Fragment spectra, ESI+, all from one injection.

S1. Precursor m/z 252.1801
41.043 77; 45.037 333; 55.059 99; 57.072 132; 73.029 999 (C3H5O2+); 83.089 73; 89.062 334; 101.062 40; 101.096 175 (C6H13O+); 145.123 65 (C8H17O2+); 151.099 188; 196.070 37; 207.164 154; 224.102 40
Ion formula C11H26NO5+; adduct and structure open. This ion alone may not settle the call. (p = 0.94). Observed at 10.3 min.

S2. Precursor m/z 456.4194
46.071 40; 57.072 35; 71.088 117; 80.050 31; 81.072 105; 83.089 64; 85.099 32; 91.054 33; 93.072 34; 95.087 135 (C7H11+); 97.099 46; 109.102 85 (C8H13+); 111.115 61; 121.065 828 (C8H9O+); 123.114 51; 133.065 161 (C9H9O+); 135.083 54; 135.115 61; 147.083 126; 161.103 44; 165.163 135 (C12H21+); 175.114 123; 178.166 93; 193.191 81; 207.212 67 (C15H27+); 231.171 53; 245.192 55 (C17H25O+); 257.191 112 (C18H25O+); 271.212 115; 301.252 40 (C21H33O+); 411.359 999 (C29H47O+); 421.420 96; 421.446 72
Ion formula C31H54NO+; adduct and structure open. (p = 0.97). Observed at 10.4 min.

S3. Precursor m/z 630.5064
67.059 64; 79.057 78; 80.052 69; 81.070 87 (C6H9+); 83.086 53 (C6H11+); 93.069 103 (C7H9+); 95.085 169 (C7H11+); 105.068 90; 119.087 64 (C9H11+); 121.100 37; 123.114 43; 135.113 112; 135.122 56; 145.103 47; 147.118 94 (C11H15+); 149.134 71; 161.134 55 (C12H17+); 243.205 106; 259.213 63; 261.220 126 (C18H29O+); 313.271 52 (C19H37O3+); 327.290 176 (C20H39O3+); 333.246 71; 335.256 999 (C21H35O3+); 337.268 116; 352.200 36; 395.353 58 (C25H47O3+); 395.380 77; 577.507 395; 595.476 261 (C39H63O4+); 595.506 95; 595.523 178; 612.580 96; 613.439 72; 613.459 72; 613.484 396 (C39H65O5+)
Ion formula C39H68NO5+; adduct and structure open. Likely class: Glycerolipids. (p = 0.96). Observed at 10.4 min.

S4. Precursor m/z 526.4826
238.253 232 (C16H32N+); 250.252 999 (C17H32N+); 258.243 60 (C15H32NO2+); 268.262 94 (C17H34NO+); 270.247 38; 478.440 32; 478.459 90 (C31H60NO2+); 490.442 102; 490.473 229; 508.469 500 (C32H62NO3+)
Ion formula C32H64NO4+; adduct and structure open. (p = 1.00). Observed at 10.4 min.

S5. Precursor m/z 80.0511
50.018 42; 51.025 119; 52.021 10; 53.040 340 (C4H5+); 78.034 102; 80.050 999 (C5H6N+ precursor)
Ion formula C5H6N+; adduct and structure open. Likely class: Pyridines and derivatives. (p = 0.91). Observed at 10.6 min.

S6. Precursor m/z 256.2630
41.045 44; 43.057 49; 45.037 23; 55.053 8 (C4H7+); 57.078 26; 83.087 31; 88.076 123 (C4H10NO+); 89.057 22; 102.091 145 (C5H12NO+); 116.106 12 (C6H14NO+); 130.122 39 (C7H16NO+); 133.084 40; 256.261 999 (C16H34NO+ precursor)
C16H34NO+; most likely C16H33NO as [M+H]+. No structure assigned. Likely class: Fatty Acyls. (p = 0.95). Observed at 10.6 min.

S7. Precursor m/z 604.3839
79.057 33; 87.046 105; 95.087 37; 97.066 74 (C6H9O+); 109.063 49; 163.077 126 (C10H11O2+); 177.127 597 (C12H17O+); 207.101 505 (C12H15O3+); 219.136 70 (C14H19O2+); 263.166 999 (C16H23O3+); 334.241 155 (C20H32NO3+); 339.291 69 (C21H39O3+); 395.377 37; 397.382 94 (C29H49+); 397.392 56; 427.255 358; 471.233 82; 475.207 184; 475.236 184 (C26H35O8+); 531.288 249; 604.389 599 (C34H54NO8+ precursor)
Ion formula C34H54NO8+; adduct and structure open. Likely class: Benzene and substituted derivatives. (p = 0.98). Observed at 10.6 min.

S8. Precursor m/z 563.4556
94.065 55 (C6H8N+); 276.232 706 (C18H30NO+); 297.193 37; 318.278 606 (C21H36NO+); 339.243 69 (C22H31N2O+); 342.324 33; 360.326 999 (C24H42NO+); 381.284 72; 381.297 56; 521.413 55 (C34H53N2O2+); 546.267 40; 563.453 809 (C37H59N2O2+ precursor)
C37H59N2O2+; most likely C37H58N2O2 as [M+H]+. No structure assigned. (p = 0.97). Observed at 10.6 min.
Candidates for C37H58N2O2 [M+H]+, with the chance of each: CCCCCCCCCCCC(=O)N(C(=O)Nc1c(C(C)C)cccc1C(C)C)c1c(C(C)C)cccc1C(C)C (in silico): 0.15 | something else: 0.85

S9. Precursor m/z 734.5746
264.271 56 (C18H34N+); 265.252 33; 282.281 140 (C18H36NO+); 300.293 39; 536.508 124 (C34H66NO3+); 554.513 697 (C34H68NO4+); 572.524 999 (C34H70NO5+); 734.582 177 (C40H80NO10+ precursor)
C40H80NO10+; most likely C40H79NO10 as [M+H]+. No structure assigned. Likely class: Sphingolipids. (p = 0.99). Observed at 10.7 min.

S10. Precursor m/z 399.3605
69.074 26; 77.041 17; 79.055 39 (C6H7+); 81.070 40 (C6H9+); 83.052 25; 93.069 28 (C7H9+); 95.087 58 (C7H11+); 97.065 309 (C6H9O+); 97.101 26 (C7H13+); 107.086 34 (C8H11+); 109.065 549 (C7H9O+); 109.098 22; 121.100 33 (C9H13+); 123.081 52 (C8H11O+); 145.102 25 (C11H13+); 147.115 31 (C11H15+); 149.132 20; 159.114 47; 163.111 23 (C11H15O+); 163.148 20; 173.129 18; 175.153 18; 187.141 21; 199.147 30 (C15H19+); 233.222 17; 241.194 53 (C18H25+); 283.236 19; 297.256 36 (C22H33+); 341.334 25; 381.339 47; 381.359 28; 399.360 999 (C28H47O+ precursor)
Ion formula C28H47O+; adduct and structure open. Likely class: Steroids and steroid derivatives. (p = 1.00). Observed at 10.7 min.

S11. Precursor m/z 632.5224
67.056 48 (C5H7+); 69.072 49; 81.071 66 (C6H9+); 95.086 98 (C7H11+); 105.071 39; 109.101 61 (C8H13+); 123.082 33; 123.119 37; 131.086 34; 135.116 49 (C10H15+); 159.118 40; 163.146 32; 173.133 50 (C13H17+); 241.182 33; 245.225 72 (C18H29+); 259.208 61 (C18H27O+); 261.227 51; 263.236 61 (C18H31O+); 311.249 45; 317.233 45 (C17H33O5+); 317.250 30; 335.255 792; 337.272 999 (C21H37O3+); 339.298 95; 349.281 63; 541.458 78 (C36H61O3+); 564.492 40; 587.451 62; 597.482 480 (C39H65O4+); 597.513 93; 615.433 31; 615.499 468 (C39H67O5+); 632.529 105 (C39H70NO5+ precursor)
Lipid: DG 18:2_18:3 (C39H66O5, [M+NH4]+). Observed at 10.7 min.

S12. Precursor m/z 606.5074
67.054 42 (C5H7+); 81.071 52 (C6H9+); 93.070 52 (C7H9+); 107.087 55; 121.101 73 (C9H13+); 135.119 50; 147.120 34; 163.149 79 (C12H19+); 177.161 46; 178.131 31; 195.030 48 (C9H7O5+); 243.212 100 (C18H27+); 260.238 35; 261.220 104 (C18H29O+); 311.257 999 (C19H35O3+); 335.260 297 (C21H35O3+); 352.250 32; 571.469 332 (C37H63O4+); 588.488 73; 588.530 73; 588.555 42; 589.469 62; 589.495 93; 606.501 85
Level 3: DG 16:1_18:3 | C37H64O5 | [M+NH4]+. Observed at 10.7 min.

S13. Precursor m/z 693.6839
100.112 50 (C6H14N+); 366.374 52 (C24H48NO+); 383.399 187 (C24H51N2O+); 392.388 38; 409.413 215 (C26H53N2O+); 411.430 35; 675.671 999 (C44H87N2O2+); 693.680 521 (C44H89N2O3+ precursor)
C44H89N2O3+; most likely C44H88N2O3 as [M+H]+. No structure assigned. (p = 0.89). Observed at 10.8 min.

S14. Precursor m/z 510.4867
82.068 103; 93.074 51; 96.085 34; 105.069 72 (C8H9+); 107.051 54; 133.065 30; 135.116 31; 145.065 95; 159.085 55; 163.073 134; 171.078 57; 208.207 158 (C14H26N+); 224.236 39; 226.217 92 (C14H28NO+); 230.256 66; 231.242 53; 231.263 93; 236.240 415; 250.254 339 (C17H32N+); 252.263 42; 252.278 42; 254.248 140 (C16H32NO+); 264.269 999 (C18H34N+); 282.268 74; 282.281 44 (C18H36NO+); 462.468 113 (C31H60NO+); 492.473 754; 492.499 321; 493.229 78; 493.499 97; 510.485 79 (C32H64NO3+ precursor)
Lipid: Cer 32:1;O2 (C32H63NO3, [M+H]+). Observed at 10.8 min.

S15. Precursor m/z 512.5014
242.247 99 (C15H32NO+); 252.266 140 (C17H34N+); 256.254 32; 270.276 149; 288.289 58 (C17H38NO2+); 413.372 35; 476.481 41 (C32H62NO+); 494.449 39; 494.490 999 (C32H64NO2+); 512.499 212 (C32H66NO3+ precursor)
C32H66NO3+; most likely C32H65NO3 as [M+H]+. No structure assigned. (p = 0.98). Observed at 10.8 min.

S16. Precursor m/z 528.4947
89.060 54; 107.050 36; 117.091 34; 133.085 64; 238.247 35; 256.269 58; 266.284 94 (C18H36N+); 284.294 115 (C18H38NO+); 294.317 56 (C20H40N+); 312.328 39; 371.219 41; 492.474 89 (C32H62NO2+); 510.486 999 (C32H64NO3+); 511.383 155; 528.494 338 (C32H66NO4+ precursor)
Tentative composition C32H66NO4+. (p = 0.70). Observed at 10.8 min.

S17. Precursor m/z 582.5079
95.085 32; 121.100 30; 237.222 38; 311.258 999 (C19H35O3+); 547.470 573 (C35H63O4+); 564.537 114
DG 16:1_16:1, C35H64O5, [M+NH4]+; diacylglycerol by its class-specific fragments. Observed at 11.0 min.

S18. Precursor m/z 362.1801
83.050 62 (C5H7O+); 111.043 163 (C6H7O2+); 155.067 278; 173.079 252; 217.104 218; 345.152 999 (C16H25O8+)
C16H28NO8+; most likely C16H24O8 as [M+NH4]+. No structure assigned. Likely class: Carboxylic acids and derivatives. (p = 0.99). Observed at 11.0 min.
Candidates for C16H24O8 [M+NH4]+, with the chance of each: 1,4,11,14-tetraoxacycloicosane-5,10,15,20-tetrone, O=C1CCCCC(=O)OCCOC(=O)CCCCC(=O)OCCO1: 0.33 | 1,6,11,16-tetraoxacycloicosane-2,5,12,15-tetrone, O=C1CCC(=O)OCCCCOC(=O)CCC(=O)OCCCCO1: 0.03 | something else: 0.64

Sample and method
Source given for the study: unidentified soil organisms
Mass spectrometer: TripleTOF 5600
Material: soil
Method: positive mode, TripleTOF 5600
Title: Nitrogen deposition soil samples
